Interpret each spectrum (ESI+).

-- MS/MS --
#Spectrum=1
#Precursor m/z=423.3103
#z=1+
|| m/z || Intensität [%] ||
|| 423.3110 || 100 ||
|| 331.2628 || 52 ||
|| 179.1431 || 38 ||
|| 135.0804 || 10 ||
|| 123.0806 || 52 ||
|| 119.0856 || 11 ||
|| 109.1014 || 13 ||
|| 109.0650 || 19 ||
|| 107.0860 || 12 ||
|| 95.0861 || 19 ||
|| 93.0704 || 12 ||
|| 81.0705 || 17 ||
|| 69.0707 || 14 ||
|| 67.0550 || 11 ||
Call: Likely formula C25H42O5 ([M+H]+, ion C25H43O5+). Estimated probability 0.83. CE 27.5.
Structure candidates for C25H42O5 [M+H]+, most likely first: CCCCCc1oc(C=CCCCCCCCCC(=O)OCC(O)CO)c(C)c1C (in silico), p=0.16; none of these, p=0.84
Peaks: m/z 67.0550 C5H7+; m/z 69.0707 C5H9+; m/z 81.0705 C6H9+; m/z 93.0704 C7H9+; m/z 95.0861 C7H11+; m/z 107.0860 C8H11+; m/z 109.0650 C7H9O+; m/z 109.1014 C8H13+; m/z 119.0856 C9H11+; m/z 123.0806 C8H11O+; m/z 135.0804 C9H11O+; m/z 179.1431 C12H19O+; m/z 331.2628 C22H35O2+ (loss of C3H8O3); m/z 423.3110 C25H43O5+ (precursor)

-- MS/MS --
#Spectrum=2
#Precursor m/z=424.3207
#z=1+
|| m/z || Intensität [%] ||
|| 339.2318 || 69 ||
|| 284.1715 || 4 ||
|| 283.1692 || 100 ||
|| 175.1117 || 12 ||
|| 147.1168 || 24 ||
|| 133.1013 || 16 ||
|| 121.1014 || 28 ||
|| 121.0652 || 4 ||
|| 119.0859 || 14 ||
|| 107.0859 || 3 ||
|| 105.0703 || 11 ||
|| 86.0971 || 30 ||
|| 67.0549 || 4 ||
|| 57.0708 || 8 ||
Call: Likely formula C28H41NO2 ([M+H]+, ion C28H42NO2+). Estimated probability 0.93. CE 27.5.
Structure candidates for C28H41NO2 [M+H]+, most likely first: Cc1cc(C(c2cc(C)cc(C(C)(C)C)c2O)N2CCCCC2)c(O)c(C(C)(C)C)c1 (in silico), p=0.15; none of these, p=0.85
Peaks: m/z 57.0708 C4H9+; m/z 86.0971 C5H12N+; m/z 105.0703 C8H9+; m/z 119.0859 C9H11+; m/z 121.0652 C8H9O+; m/z 121.1014 C9H13+; m/z 133.1013 C10H13+; m/z 147.1168 C11H15+; m/z 175.1117 C12H15O+; m/z 283.1692 C19H23O2+ (loss of C9H19N); m/z 339.2318 C23H31O2+ (loss of C5H11N)

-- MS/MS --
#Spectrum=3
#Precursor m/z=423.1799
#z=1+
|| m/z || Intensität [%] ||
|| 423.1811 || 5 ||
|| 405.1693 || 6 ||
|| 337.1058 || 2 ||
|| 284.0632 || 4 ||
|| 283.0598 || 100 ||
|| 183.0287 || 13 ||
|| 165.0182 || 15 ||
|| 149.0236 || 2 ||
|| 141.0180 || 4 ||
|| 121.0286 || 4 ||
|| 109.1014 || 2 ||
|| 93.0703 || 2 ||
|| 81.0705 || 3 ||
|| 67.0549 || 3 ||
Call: The ion is C25H27O6+. Estimated probability 0.99. CE 27.5.
Peaks: m/z 165.0182 C8H5O4+; m/z 183.0287 C8H7O5+; m/z 283.0598 C16H11O5+ (loss of C9H16O); m/z 405.1693 C25H25O5+ (loss of H2O); m/z 423.1811 C25H27O6+ (precursor)

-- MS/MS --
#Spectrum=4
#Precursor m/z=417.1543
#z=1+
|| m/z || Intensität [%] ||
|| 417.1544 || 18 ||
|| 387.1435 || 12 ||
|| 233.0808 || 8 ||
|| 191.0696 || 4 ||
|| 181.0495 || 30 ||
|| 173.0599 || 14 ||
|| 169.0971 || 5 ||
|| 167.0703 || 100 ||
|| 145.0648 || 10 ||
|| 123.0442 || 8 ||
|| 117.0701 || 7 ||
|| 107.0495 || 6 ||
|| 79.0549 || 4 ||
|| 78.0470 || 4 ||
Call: The ion is C22H25O8+. Estimated probability 0.99. CE 27.5.
Structure candidates for C22H26O9 [M+H-H2O]+, most likely first: Ciwujiatone, COc1cc(C(=O)C2COC(c3cc(OC)c(O)c(OC)c3)C2CO)cc(OC)c1O, p=0.34; none of these, p=0.66
Peaks: m/z 79.0549 C6H7+; m/z 107.0495 C7H7O+; m/z 117.0701 C9H9+; m/z 123.0442 C7H7O2+; m/z 145.0648 C10H9O+; m/z 167.0703 C9H11O3+; m/z 173.0599 C11H9O2+; m/z 181.0495 C9H9O4+; m/z 191.0696 C11H11O3+; m/z 233.0808 C13H13O4+ (loss of C9H12O4); m/z 387.1435 C21H23O7+ (loss of CH2O); m/z 417.1544 C22H25O8+ (precursor)

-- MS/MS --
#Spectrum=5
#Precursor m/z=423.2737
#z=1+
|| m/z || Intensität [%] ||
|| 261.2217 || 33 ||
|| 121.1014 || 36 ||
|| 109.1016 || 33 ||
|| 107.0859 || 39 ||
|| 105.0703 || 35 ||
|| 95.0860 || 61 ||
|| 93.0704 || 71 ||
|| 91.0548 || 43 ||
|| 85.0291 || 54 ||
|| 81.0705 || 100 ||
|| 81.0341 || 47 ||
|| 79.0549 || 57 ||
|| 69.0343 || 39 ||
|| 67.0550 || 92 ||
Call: The ion is C24H39O6+. Estimated probability 0.99. CE 27.5.
Peaks: m/z 67.0550 C5H7+; m/z 69.0343 C4H5O+; m/z 79.0549 C6H7+; m/z 81.0341 C5H5O+; m/z 81.0705 C6H9+; m/z 85.0291 C4H5O2+; m/z 91.0548 C7H7+; m/z 93.0704 C7H9+; m/z 95.0860 C7H11+; m/z 105.0703 C8H9+; m/z 107.0859 C8H11+; m/z 109.1016 C8H13+; m/z 121.1014 C9H13+; m/z 261.2217 C18H29O+ (loss of C6H10O5)

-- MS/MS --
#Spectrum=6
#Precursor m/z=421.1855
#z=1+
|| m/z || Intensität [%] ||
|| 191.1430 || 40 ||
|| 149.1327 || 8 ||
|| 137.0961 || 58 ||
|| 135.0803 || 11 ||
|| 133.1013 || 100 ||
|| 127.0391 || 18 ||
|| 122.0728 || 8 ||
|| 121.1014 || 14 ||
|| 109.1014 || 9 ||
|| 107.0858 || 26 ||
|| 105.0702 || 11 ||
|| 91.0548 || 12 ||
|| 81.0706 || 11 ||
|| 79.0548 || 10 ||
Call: The ion is C22H29O8+. Estimated probability 0.93. CE 27.5.
Peaks: m/z 79.0548 C6H7+; m/z 81.0706 C6H9+; m/z 91.0548 C7H7+; m/z 105.0702 C8H9+; m/z 107.0858 C8H11+; m/z 109.1014 C8H13+; m/z 121.1014 C9H13+; m/z 127.0391 C6H7O3+; m/z 133.1013 C10H13+; m/z 135.0803 C9H11O+; m/z 137.0961 C9H13O+; m/z 149.1327 C11H17+; m/z 191.1430 C13H19O+

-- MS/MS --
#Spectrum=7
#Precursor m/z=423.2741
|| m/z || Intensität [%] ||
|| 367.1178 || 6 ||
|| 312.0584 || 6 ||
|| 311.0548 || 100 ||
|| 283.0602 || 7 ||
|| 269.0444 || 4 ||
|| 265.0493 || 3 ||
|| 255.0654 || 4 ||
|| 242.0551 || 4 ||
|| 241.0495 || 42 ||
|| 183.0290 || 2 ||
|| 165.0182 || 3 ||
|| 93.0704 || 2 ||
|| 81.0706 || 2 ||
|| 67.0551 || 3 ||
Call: Not annotated. CE 27.5.

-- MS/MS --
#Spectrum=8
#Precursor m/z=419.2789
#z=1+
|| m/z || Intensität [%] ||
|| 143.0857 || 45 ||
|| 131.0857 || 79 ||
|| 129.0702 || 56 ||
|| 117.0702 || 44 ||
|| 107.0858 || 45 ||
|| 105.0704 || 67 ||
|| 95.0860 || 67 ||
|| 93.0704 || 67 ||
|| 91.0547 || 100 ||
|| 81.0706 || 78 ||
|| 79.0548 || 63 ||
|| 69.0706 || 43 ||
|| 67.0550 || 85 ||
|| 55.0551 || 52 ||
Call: The ion is C25H39O5+. Estimated probability 1.00. CE 27.5.
Peaks: m/z 55.0551 C4H7+; m/z 67.0550 C5H7+; m/z 69.0706 C5H9+; m/z 79.0548 C6H7+; m/z 81.0706 C6H9+; m/z 91.0547 C7H7+; m/z 93.0704 C7H9+; m/z 95.0860 C7H11+; m/z 105.0704 C8H9+; m/z 107.0858 C8H11+; m/z 117.0702 C9H9+; m/z 129.0702 C10H9+; m/z 131.0857 C10H11+; m/z 143.0857 C11H11+

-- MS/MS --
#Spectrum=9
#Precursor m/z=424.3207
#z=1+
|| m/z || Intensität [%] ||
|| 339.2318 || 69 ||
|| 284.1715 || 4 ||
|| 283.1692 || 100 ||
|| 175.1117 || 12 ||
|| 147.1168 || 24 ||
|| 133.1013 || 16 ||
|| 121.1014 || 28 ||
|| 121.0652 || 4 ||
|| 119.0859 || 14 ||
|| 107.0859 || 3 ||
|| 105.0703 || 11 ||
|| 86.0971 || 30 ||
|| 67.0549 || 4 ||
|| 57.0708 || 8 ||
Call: Likely formula C28H41NO2 ([M+H]+, ion C28H42NO2+). Estimated probability 0.93. CE 27.5.
Structure candidates for C28H41NO2 [M+H]+, most likely first: Cc1cc(C(c2cc(C)cc(C(C)(C)C)c2O)N2CCCCC2)c(O)c(C(C)(C)C)c1 (in silico), p=0.15; none of these, p=0.85
Peaks: m/z 57.0708 C4H9+; m/z 86.0971 C5H12N+; m/z 105.0703 C8H9+; m/z 119.0859 C9H11+; m/z 121.0652 C8H9O+; m/z 121.1014 C9H13+; m/z 133.1013 C10H13+; m/z 147.1168 C11H15+; m/z 175.1117 C12H15O+; m/z 283.1692 C19H23O2+ (loss of C9H19N); m/z 339.2318 C23H31O2+ (loss of C5H11N)

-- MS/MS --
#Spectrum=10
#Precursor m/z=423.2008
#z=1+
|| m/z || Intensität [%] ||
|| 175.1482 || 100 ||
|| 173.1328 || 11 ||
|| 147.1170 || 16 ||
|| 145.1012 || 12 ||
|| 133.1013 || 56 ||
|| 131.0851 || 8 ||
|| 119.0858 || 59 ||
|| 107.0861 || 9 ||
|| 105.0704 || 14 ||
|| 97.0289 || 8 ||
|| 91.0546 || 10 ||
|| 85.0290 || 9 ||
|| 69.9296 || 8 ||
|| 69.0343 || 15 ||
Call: The ion is C22H31O8+. Estimated probability 0.97. CE 27.5.
Peaks: m/z 69.0343 C4H5O+; m/z 85.0290 C4H5O2+; m/z 91.0546 C7H7+; m/z 97.0289 C5H5O2+; m/z 105.0704 C8H9+; m/z 107.0861 C8H11+; m/z 119.0858 C9H11+; m/z 131.0851 C10H11+; m/z 133.1013 C10H13+; m/z 145.1012 C11H13+; m/z 147.1170 C11H15+; m/z 173.1328 C13H17+; m/z 175.1482 C13H19+

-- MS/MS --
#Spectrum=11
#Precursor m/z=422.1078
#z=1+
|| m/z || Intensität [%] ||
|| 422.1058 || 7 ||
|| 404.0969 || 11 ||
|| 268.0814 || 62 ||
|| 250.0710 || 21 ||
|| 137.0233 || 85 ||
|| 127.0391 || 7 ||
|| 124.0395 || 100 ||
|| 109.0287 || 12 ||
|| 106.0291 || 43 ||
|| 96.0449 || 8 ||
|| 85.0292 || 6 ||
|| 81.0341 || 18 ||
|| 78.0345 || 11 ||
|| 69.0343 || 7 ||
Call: Likely formula C19H19NO10 ([M+H]+, ion C19H20NO10+). Estimated probability 0.98. CE 27.5.
Peaks: m/z 69.0343 C4H5O+; m/z 78.0345 C5H4N+; m/z 81.0341 C5H5O+; m/z 85.0292 C4H5O2+; m/z 96.0449 C5H6NO+; m/z 106.0291 C6H4NO+; m/z 109.0287 C6H5O2+; m/z 124.0395 C6H6NO2+; m/z 127.0391 C6H7O3+; m/z 137.0233 C7H5O3+; m/z 250.0710 C12H12NO5+ (loss of C7H8O5); m/z 268.0814 C12H14NO6+ (loss of C7H6O4); m/z 422.1058 C19H20NO10+ (precursor)

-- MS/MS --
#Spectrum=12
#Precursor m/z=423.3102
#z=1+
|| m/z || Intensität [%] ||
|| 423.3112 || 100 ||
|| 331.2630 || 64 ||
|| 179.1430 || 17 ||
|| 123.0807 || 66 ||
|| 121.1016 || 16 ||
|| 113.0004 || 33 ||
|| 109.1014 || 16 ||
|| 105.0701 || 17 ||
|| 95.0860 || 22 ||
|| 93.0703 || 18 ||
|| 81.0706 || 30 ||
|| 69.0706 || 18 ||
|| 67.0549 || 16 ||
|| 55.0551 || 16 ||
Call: The ion is C25H43O5+. Estimated probability 0.98. CE 27.5.
Peaks: m/z 55.0551 C4H7+; m/z 67.0549 C5H7+; m/z 69.0706 C5H9+; m/z 81.0706 C6H9+; m/z 93.0703 C7H9+; m/z 95.0860 C7H11+; m/z 105.0701 C8H9+; m/z 109.1014 C8H13+; m/z 121.1016 C9H13+; m/z 123.0807 C8H11O+; m/z 179.1430 C12H19O+; m/z 331.2630 C22H35O2+ (loss of C3H8O3); m/z 423.3112 C25H43O5+ (precursor)

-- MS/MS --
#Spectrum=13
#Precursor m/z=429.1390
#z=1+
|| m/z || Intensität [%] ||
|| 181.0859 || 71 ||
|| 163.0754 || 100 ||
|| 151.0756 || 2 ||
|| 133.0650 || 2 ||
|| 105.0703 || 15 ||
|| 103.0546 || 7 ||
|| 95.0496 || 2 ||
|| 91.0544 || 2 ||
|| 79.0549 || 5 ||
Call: The ion is C19H25O11+. Estimated probability 0.94. CE 27.5.
Peaks: m/z 79.0549 C6H7+; m/z 103.0546 C8H7+; m/z 105.0703 C8H9+; m/z 163.0754 C10H11O2+; m/z 181.0859 C10H13O3+

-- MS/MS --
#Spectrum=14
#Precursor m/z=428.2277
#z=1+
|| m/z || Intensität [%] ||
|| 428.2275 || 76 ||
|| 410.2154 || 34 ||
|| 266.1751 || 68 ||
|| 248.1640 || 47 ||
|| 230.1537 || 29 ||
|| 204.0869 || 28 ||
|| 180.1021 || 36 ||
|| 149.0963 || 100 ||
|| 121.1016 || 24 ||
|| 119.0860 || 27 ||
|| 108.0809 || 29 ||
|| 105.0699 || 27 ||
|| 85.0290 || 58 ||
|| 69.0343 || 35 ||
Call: The ion is C21H34NO8+. Estimated probability 0.98. CE 27.5.
Peaks: m/z 69.0343 C4H5O+; m/z 85.0290 C4H5O2+; m/z 105.0699 C8H9+; m/z 108.0809 C7H10N+; m/z 119.0860 C9H11+; m/z 121.1016 C9H13+; m/z 149.0963 C10H13O+; m/z 180.1021 C10H14NO2+; m/z 204.0869 C8H14NO5+; m/z 230.1537 C15H20NO+ (loss of C6H14O7); m/z 248.1640 C15H22NO2+ (loss of C6H12O6); m/z 266.1751 C15H24NO3+ (loss of C6H10O5); m/z 428.2275 C21H34NO8+ (precursor)

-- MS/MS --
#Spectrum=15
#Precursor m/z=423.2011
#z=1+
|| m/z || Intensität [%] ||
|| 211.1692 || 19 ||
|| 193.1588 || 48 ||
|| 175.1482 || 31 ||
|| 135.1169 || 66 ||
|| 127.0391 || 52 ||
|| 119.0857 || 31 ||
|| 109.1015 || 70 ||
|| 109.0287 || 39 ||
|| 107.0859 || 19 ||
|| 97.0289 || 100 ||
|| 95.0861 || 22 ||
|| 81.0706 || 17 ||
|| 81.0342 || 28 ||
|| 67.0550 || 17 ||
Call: The ion is C22H31O8+. Estimated probability 0.99. CE 27.5.
Peaks: m/z 67.0550 C5H7+; m/z 81.0342 C5H5O+; m/z 81.0706 C6H9+; m/z 95.0861 C7H11+; m/z 97.0289 C5H5O2+; m/z 107.0859 C8H11+; m/z 109.0287 C6H5O2+; m/z 109.1015 C8H13+; m/z 119.0857 C9H11+; m/z 127.0391 C6H7O3+; m/z 135.1169 C10H15+; m/z 175.1482 C13H19+; m/z 193.1588 C13H21O+; m/z 211.1692 C13H23O2+

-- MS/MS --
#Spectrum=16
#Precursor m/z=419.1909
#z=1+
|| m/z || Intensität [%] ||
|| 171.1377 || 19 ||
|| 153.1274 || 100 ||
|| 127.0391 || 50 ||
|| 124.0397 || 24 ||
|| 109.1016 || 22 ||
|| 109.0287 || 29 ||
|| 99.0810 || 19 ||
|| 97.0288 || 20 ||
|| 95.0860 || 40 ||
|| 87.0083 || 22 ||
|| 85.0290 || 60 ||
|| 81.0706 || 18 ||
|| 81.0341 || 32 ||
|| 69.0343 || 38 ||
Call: The ion is C19H31O10+. Estimated probability 0.98. CE 27.5.
Peaks: m/z 69.0343 C4H5O+; m/z 81.0341 C5H5O+; m/z 81.0706 C6H9+; m/z 85.0290 C4H5O2+; m/z 87.0083 C3H3O3+; m/z 95.0860 C7H11+; m/z 97.0288 C5H5O2+; m/z 99.0810 C6H11O+; m/z 109.0287 C6H5O2+; m/z 109.1016 C8H13+; m/z 127.0391 C6H7O3+; m/z 153.1274 C10H17O+; m/z 171.1377 C10H19O2+

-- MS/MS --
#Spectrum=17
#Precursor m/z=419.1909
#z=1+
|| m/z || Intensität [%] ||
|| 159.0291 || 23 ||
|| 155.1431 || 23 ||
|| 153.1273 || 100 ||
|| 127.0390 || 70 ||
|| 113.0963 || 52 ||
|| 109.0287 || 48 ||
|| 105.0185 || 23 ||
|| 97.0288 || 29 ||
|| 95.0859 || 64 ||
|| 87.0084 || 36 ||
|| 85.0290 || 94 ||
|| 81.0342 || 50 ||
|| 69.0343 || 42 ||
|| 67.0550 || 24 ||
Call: The ion is C19H31O10+. Estimated probability 0.98. CE 27.5.
Peaks: m/z 67.0550 C5H7+; m/z 69.0343 C4H5O+; m/z 81.0342 C5H5O+; m/z 85.0290 C4H5O2+; m/z 87.0084 C3H3O3+; m/z 95.0859 C7H11+; m/z 97.0288 C5H5O2+; m/z 105.0185 C3H5O4+; m/z 109.0287 C6H5O2+; m/z 113.0963 C7H13O+; m/z 127.0390 C6H7O3+; m/z 153.1273 C10H17O+; m/z 155.1431 C10H19O+; m/z 159.0291 C6H7O5+

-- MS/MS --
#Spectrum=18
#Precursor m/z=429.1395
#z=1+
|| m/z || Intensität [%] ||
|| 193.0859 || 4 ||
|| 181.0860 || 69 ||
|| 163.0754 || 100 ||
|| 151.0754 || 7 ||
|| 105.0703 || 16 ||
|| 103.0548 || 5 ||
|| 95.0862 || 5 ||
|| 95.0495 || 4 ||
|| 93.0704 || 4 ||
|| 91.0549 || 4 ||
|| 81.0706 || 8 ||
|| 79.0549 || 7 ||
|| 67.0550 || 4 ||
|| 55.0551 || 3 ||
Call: The ion is C19H25O11+. Estimated probability 0.94. CE 27.5.
Peaks: m/z 79.0549 C6H7+; m/z 81.0706 C6H9+; m/z 93.0704 C7H9+; m/z 95.0862 C7H11+; m/z 103.0548 C8H7+; m/z 105.0703 C8H9+; m/z 151.0754 C9H11O2+; m/z 163.0754 C10H11O2+; m/z 181.0860 C10H13O3+

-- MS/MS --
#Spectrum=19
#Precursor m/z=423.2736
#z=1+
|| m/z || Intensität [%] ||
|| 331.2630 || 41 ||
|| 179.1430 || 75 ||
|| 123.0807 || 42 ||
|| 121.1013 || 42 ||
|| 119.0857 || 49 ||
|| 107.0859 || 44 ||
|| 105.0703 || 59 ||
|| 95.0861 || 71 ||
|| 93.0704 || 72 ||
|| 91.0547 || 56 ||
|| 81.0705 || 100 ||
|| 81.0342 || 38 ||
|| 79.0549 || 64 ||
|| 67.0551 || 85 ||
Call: The ion is C24H39O6+. Estimated probability 0.99. CE 27.5.
Peaks: m/z 67.0551 C5H7+; m/z 79.0549 C6H7+; m/z 81.0342 C5H5O+; m/z 81.0705 C6H9+; m/z 91.0547 C7H7+; m/z 93.0704 C7H9+; m/z 95.0861 C7H11+; m/z 105.0703 C8H9+; m/z 107.0859 C8H11+; m/z 119.0857 C9H11+; m/z 121.1013 C9H13+; m/z 123.0807 C8H11O+; m/z 179.1430 C12H19O+; m/z 331.2630 C22H35O2+ (loss of C2H4O4)

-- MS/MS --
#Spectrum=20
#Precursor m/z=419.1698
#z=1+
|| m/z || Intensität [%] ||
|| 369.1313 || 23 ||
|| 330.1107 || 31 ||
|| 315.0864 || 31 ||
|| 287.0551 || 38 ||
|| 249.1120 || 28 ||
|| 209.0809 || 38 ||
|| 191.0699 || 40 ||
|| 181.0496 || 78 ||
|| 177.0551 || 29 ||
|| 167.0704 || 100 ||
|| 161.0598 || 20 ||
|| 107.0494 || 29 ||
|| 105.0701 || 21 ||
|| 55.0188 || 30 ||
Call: The ion is C22H27O8+. Estimated probability 1.00. CE 27.5.
Structure candidates, most likely first: syringaresinol, COc1cc(C2OCC3C(c4cc(OC)c(O)c(OC)c4)OCC23)cc(OC)c1O as [M+H]+, p=0.13; COc1cc(C(O)C(CO)Oc2c(OC)cc(C=CCO)cc2OC)cc(OC)c1O as [M+H-H2O]+, p=0.04; COc1cc(C2OC(c3cc(OC)c(O)c(OC)c3)C(CO)C2CO)cc(OC)c1O as [M+H-H2O]+, p=0.04; none of these, p=0.79
Peaks: m/z 55.0188 C3H3O+; m/z 105.0701 C8H9+; m/z 107.0494 C7H7O+; m/z 161.0598 C10H9O2+; m/z 167.0704 C9H11O3+; m/z 177.0551 C10H9O3+; m/z 181.0496 C9H9O4+; m/z 191.0699 C11H11O3+; m/z 209.0809 C11H13O4+; m/z 249.1120 C14H17O4+ (loss of C8H10O4); m/z 287.0551 C15H11O6+ (loss of C7H16O2); m/z 315.0864 C17H15O6+ (loss of C5H12O2); m/z 330.1107 C18H18O6+•

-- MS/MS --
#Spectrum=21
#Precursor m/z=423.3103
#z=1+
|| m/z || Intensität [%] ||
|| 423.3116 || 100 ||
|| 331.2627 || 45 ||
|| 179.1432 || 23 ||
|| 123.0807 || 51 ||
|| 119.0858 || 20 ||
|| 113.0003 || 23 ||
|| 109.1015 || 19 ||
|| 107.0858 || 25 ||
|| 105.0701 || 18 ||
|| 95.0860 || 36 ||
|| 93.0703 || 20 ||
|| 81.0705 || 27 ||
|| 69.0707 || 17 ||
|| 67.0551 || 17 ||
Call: Level 3: related to MG 18:3, with +C4H6O (+70.0419 Da). Formula C25H42O5, [M+H]+. The link is tentative. CE 27.5.
Peaks: m/z 67.0551 C5H7+; m/z 69.0707 C5H9+; m/z 81.0705 C6H9+; m/z 93.0703 C7H9+; m/z 95.0860 C7H11+; m/z 105.0701 C8H9+; m/z 107.0858 C8H11+; m/z 109.1015 C8H13+; m/z 119.0858 C9H11+; m/z 179.1432 C12H19O+; m/z 331.2627 C22H35O2+ (loss of C3H8O3); m/z 423.3116 C25H43O5+ (precursor)

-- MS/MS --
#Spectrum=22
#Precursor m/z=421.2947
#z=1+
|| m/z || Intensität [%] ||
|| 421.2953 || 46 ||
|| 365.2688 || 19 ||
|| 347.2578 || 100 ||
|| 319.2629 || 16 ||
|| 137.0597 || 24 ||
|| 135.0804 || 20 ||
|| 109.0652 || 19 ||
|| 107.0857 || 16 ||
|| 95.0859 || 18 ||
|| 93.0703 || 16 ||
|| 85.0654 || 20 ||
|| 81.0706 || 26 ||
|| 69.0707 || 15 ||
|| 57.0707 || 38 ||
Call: The ion is C25H41O5+. Estimated probability 0.98. CE 27.5.
Peaks: m/z 57.0707 C4H9+; m/z 69.0707 C5H9+; m/z 81.0706 C6H9+; m/z 85.0654 C5H9O+; m/z 93.0703 C7H9+; m/z 95.0859 C7H11+; m/z 107.0857 C8H11+; m/z 109.0652 C7H9O+; m/z 135.0804 C9H11O+; m/z 137.0597 C8H9O2+; m/z 319.2629 C21H35O2+ (loss of C4H6O3); m/z 347.2578 C22H35O3+ (loss of C3H6O2); m/z 365.2688 C22H37O4+ (loss of C3H4O); m/z 421.2953 C25H41O5+ (precursor)

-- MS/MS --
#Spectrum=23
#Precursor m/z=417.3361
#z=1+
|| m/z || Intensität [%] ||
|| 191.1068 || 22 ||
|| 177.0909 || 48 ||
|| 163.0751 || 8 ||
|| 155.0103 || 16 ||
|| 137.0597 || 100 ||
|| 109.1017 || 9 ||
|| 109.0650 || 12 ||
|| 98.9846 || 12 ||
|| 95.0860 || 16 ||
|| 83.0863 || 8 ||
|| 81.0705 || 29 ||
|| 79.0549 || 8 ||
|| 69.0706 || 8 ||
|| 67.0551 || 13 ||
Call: The ion is C27H45O3+. Estimated probability 1.00. CE 27.5.
Peaks: m/z 67.0551 C5H7+; m/z 69.0706 C5H9+; m/z 79.0549 C6H7+; m/z 81.0705 C6H9+; m/z 83.0863 C6H11+; m/z 95.0860 C7H11+; m/z 109.0650 C7H9O+; m/z 109.1017 C8H13+; m/z 137.0597 C8H9O2+; m/z 163.0751 C10H11O2+; m/z 177.0909 C11H13O2+; m/z 191.1068 C12H15O2+

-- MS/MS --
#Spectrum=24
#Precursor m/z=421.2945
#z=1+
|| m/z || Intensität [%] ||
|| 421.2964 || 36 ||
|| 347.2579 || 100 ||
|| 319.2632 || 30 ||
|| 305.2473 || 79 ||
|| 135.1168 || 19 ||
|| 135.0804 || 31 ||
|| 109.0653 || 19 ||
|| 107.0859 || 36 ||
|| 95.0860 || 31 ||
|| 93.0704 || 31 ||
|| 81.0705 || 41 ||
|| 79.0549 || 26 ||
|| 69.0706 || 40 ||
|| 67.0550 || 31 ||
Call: The ion is C25H41O5+. Estimated probability 0.98. CE 27.5.
Peaks: m/z 67.0550 C5H7+; m/z 69.0706 C5H9+; m/z 79.0549 C6H7+; m/z 81.0705 C6H9+; m/z 93.0704 C7H9+; m/z 95.0860 C7H11+; m/z 107.0859 C8H11+; m/z 109.0653 C7H9O+; m/z 135.0804 C9H11O+; m/z 135.1168 C10H15+; m/z 305.2473 C20H33O2+ (loss of C5H8O3); m/z 319.2632 C21H35O2+ (loss of C4H6O3); m/z 347.2579 C22H35O3+ (loss of C3H6O2); m/z 421.2964 C25H41O5+ (precursor)

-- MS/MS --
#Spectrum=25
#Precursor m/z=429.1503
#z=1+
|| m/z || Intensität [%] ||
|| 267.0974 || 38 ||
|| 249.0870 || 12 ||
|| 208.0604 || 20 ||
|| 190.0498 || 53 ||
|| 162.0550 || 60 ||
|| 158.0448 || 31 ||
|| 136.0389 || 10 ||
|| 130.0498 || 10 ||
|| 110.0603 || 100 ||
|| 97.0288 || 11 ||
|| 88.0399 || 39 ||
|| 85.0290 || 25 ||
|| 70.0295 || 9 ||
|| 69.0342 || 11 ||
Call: Likely formula C18H24N2O10 ([M+H]+, ion C18H25N2O10+). Estimated probability 1.00. CE 27.5.
Peaks: m/z 69.0342 C4H5O+; m/z 70.0295 C3H4NO+; m/z 85.0290 C4H5O2+; m/z 88.0399 C3H6NO2+; m/z 97.0288 C5H5O2+; m/z 110.0603 C6H8NO+; m/z 130.0498 C5H8NO3+; m/z 136.0389 C7H6NO2+; m/z 158.0448 C6H8NO4+; m/z 162.0550 C9H8NO2+; m/z 190.0498 C10H8NO3+; m/z 208.0604 C10H10NO4+; m/z 249.0870 C12H13N2O4+ (loss of C6H12O6); m/z 267.0974 C12H15N2O5+ (loss of C6H10O5)

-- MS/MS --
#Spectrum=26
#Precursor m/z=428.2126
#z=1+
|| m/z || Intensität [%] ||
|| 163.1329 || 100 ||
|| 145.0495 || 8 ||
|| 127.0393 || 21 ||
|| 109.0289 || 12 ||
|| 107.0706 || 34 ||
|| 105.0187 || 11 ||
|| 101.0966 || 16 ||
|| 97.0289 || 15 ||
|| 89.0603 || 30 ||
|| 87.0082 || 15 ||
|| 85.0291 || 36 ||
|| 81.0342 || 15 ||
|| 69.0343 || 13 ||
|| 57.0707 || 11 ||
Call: Likely formula C17H30O11 ([M+NH4]+, ion C17H34NO11+). Estimated probability 0.97. CE 27.5.
Structure candidates for C17H30O11 [M+NH4]+, most likely first: CCCCOCCOCCOC1OC(COC(=O)CC(=O)O)C(O)C(O)C1O (in silico), p=0.22; none of these, p=0.78
Peaks: m/z 57.0707 C4H9+; m/z 69.0343 C4H5O+; m/z 81.0342 C5H5O+; m/z 85.0291 C4H5O2+; m/z 87.0082 C3H3O3+; m/z 89.0603 C4H9O2+; m/z 97.0289 C5H5O2+; m/z 101.0966 C6H13O+; m/z 105.0187 C3H5O4+; m/z 107.0706 C4H11O3+; m/z 109.0289 C6H5O2+; m/z 127.0393 C6H7O3+; m/z 145.0495 C6H9O4+; m/z 163.1329 C8H19O3+

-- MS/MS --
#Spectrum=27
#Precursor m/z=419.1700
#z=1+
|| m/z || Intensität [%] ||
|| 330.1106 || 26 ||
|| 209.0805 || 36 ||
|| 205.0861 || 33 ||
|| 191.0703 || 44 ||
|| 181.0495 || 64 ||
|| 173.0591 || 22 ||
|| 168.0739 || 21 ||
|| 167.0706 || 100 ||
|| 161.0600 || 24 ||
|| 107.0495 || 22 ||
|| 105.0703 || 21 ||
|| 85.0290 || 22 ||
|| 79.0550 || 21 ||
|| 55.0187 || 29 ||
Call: The ion is C22H27O8+. Estimated probability 1.00. CE 27.5.
Structure candidates, most likely first: syringaresinol, COc1cc(C2OCC3C(c4cc(OC)c(O)c(OC)c4)OCC23)cc(OC)c1O as [M+H]+, p=0.13; COc1cc(C(O)C(CO)Oc2c(OC)cc(C=CCO)cc2OC)cc(OC)c1O as [M+H-H2O]+, p=0.04; COc1cc(C2OC(c3cc(OC)c(O)c(OC)c3)C(CO)C2CO)cc(OC)c1O as [M+H-H2O]+, p=0.04; none of these, p=0.79
Peaks: m/z 55.0187 C3H3O+; m/z 79.0550 C6H7+; m/z 85.0290 C4H5O2+; m/z 105.0703 C8H9+; m/z 107.0495 C7H7O+; m/z 161.0600 C10H9O2+; m/z 167.0706 C9H11O3+; m/z 173.0591 C11H9O2+; m/z 181.0495 C9H9O4+; m/z 191.0703 C11H11O3+; m/z 205.0861 C12H13O3+; m/z 209.0805 C11H13O4+; m/z 330.1106 C18H18O6+•

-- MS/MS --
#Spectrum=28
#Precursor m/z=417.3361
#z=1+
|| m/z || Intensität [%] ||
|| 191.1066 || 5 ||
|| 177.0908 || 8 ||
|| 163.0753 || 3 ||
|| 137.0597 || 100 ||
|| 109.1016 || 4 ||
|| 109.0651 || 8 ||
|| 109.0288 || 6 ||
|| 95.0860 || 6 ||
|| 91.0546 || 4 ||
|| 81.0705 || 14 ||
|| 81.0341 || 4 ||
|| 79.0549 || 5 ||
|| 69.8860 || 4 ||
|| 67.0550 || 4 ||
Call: The ion is C27H45O3+. Estimated probability 0.98. CE 27.5.
Peaks: m/z 79.0549 C6H7+; m/z 81.0705 C6H9+; m/z 95.0860 C7H11+; m/z 109.0288 C6H5O2+; m/z 109.0651 C7H9O+; m/z 137.0597 C8H9O2+; m/z 177.0908 C11H13O2+; m/z 191.1066 C12H15O2+

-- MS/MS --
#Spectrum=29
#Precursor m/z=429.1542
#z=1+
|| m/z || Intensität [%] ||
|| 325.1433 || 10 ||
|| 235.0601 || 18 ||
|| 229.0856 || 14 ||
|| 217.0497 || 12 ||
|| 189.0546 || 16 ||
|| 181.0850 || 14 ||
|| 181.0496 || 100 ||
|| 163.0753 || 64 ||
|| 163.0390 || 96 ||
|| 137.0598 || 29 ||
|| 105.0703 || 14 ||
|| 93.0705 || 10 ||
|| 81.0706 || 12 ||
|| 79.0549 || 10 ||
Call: Likely formula C23H24O8 ([M+H]+, ion C23H25O8+). Estimated probability 0.72. CE 27.5.
Peaks: m/z 79.0549 C6H7+; m/z 81.0706 C6H9+; m/z 93.0705 C7H9+; m/z 105.0703 C8H9+; m/z 137.0598 C8H9O2+; m/z 163.0390 C9H7O3+; m/z 163.0753 C10H11O2+; m/z 181.0496 C9H9O4+; m/z 189.0546 C11H9O3+; m/z 217.0497 C12H9O4+; m/z 229.0856 C14H13O3+; m/z 235.0601 C12H11O5+ (loss of C11H14O3); m/z 325.1433 C20H21O4+ (loss of C3H4O4)

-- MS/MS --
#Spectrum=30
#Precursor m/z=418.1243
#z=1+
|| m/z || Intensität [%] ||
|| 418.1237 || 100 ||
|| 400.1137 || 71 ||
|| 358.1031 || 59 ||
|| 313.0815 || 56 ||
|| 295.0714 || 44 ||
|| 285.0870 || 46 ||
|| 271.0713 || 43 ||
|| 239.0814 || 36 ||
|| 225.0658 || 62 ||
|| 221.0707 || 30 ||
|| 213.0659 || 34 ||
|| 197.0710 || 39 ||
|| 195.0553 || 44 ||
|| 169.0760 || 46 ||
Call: Likely formula C19H19N3O8 ([M+H]+, ion C19H20N3O8+). Estimated probability 0.97. CE 27.5.
Peaks: m/z 169.0760 C11H9N2+; m/z 195.0553 C12H7N2O+; m/z 197.0710 C12H9N2O+; m/z 213.0659 C12H9N2O2+; m/z 221.0707 C14H9N2O+ (loss of C5H11NO7); m/z 225.0658 C13H9N2O2+ (loss of C6H11NO6); m/z 239.0814 C14H11N2O2+ (loss of C5H9NO6); m/z 271.0713 C14H11N2O4+ (loss of C5H9NO4); m/z 285.0870 C15H13N2O4+ (loss of C4H7NO4); m/z 295.0714 C16H11N2O4+ (loss of C3H9NO4); m/z 313.0815 C16H13N2O5+ (loss of C3H7NO3); m/z 358.1031 C17H16N3O6+ (loss of C2H4O2); m/z 400.1137 C19H18N3O7+ (loss of H2O); m/z 418.1237 C19H20N3O8+ (precursor)

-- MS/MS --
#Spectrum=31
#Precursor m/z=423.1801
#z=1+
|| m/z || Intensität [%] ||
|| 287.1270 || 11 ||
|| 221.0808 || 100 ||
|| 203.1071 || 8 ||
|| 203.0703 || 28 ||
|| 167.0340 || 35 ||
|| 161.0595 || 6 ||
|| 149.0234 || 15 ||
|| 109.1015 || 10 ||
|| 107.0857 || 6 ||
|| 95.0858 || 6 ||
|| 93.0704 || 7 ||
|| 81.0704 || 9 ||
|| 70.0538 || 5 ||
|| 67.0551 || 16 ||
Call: Tentative composition C25H27O6+. Estimated probability 0.83. CE 27.5.
Peaks: m/z 67.0551 C5H7+; m/z 81.0704 C6H9+; m/z 93.0704 C7H9+; m/z 95.0858 C7H11+; m/z 107.0857 C8H11+; m/z 109.1015 C8H13+; m/z 149.0234 C8H5O3+; m/z 161.0595 C10H9O2+; m/z 167.0340 C8H7O4+; m/z 203.0703 C12H11O3+; m/z 203.1071 C13H15O2+; m/z 221.0808 C12H13O4+

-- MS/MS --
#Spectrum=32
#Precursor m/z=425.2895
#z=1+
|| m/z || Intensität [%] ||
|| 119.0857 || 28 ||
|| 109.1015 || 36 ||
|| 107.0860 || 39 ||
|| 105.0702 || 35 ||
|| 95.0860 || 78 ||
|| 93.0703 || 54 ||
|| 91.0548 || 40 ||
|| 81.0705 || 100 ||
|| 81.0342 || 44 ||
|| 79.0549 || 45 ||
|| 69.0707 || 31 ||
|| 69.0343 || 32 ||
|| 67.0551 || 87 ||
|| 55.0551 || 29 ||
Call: The ion is C24H41O6+. Estimated probability 1.00. CE 27.5.
Peaks: m/z 55.0551 C4H7+; m/z 67.0551 C5H7+; m/z 69.0343 C4H5O+; m/z 69.0707 C5H9+; m/z 79.0549 C6H7+; m/z 81.0342 C5H5O+; m/z 81.0705 C6H9+; m/z 91.0548 C7H7+; m/z 93.0703 C7H9+; m/z 95.0860 C7H11+; m/z 105.0702 C8H9+; m/z 107.0860 C8H11+; m/z 109.1015 C8H13+; m/z 119.0857 C9H11+

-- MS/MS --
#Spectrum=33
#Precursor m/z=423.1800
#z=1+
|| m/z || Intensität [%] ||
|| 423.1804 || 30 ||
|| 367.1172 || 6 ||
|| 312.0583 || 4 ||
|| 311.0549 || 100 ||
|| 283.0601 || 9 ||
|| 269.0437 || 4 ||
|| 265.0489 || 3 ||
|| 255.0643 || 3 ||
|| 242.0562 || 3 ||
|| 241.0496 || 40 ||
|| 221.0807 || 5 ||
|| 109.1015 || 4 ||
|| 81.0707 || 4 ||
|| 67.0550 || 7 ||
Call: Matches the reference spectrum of Mulberrin. Formula C25H26O6, ion [M+H]+, structure CC(C)=CCc1c(-c2ccc(O)cc2O)oc2c(CC=C(C)C)c(O)cc(O)c2c1=O. CE 27.5.
Peaks: m/z 241.0496 C14H9O4+ (loss of C11H18O2); m/z 283.0601 C16H11O5+ (loss of C9H16O); m/z 311.0549 C17H11O6+ (loss of C8H16); m/z 367.1172 C21H19O6+ (loss of C4H8); m/z 423.1804 C25H27O6+ (precursor)

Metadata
Source given for the study: Morus alba
Acquired on: Q Exactive
Study: Reference metabolome of Morus alba, several tissues, redundant spectra removed
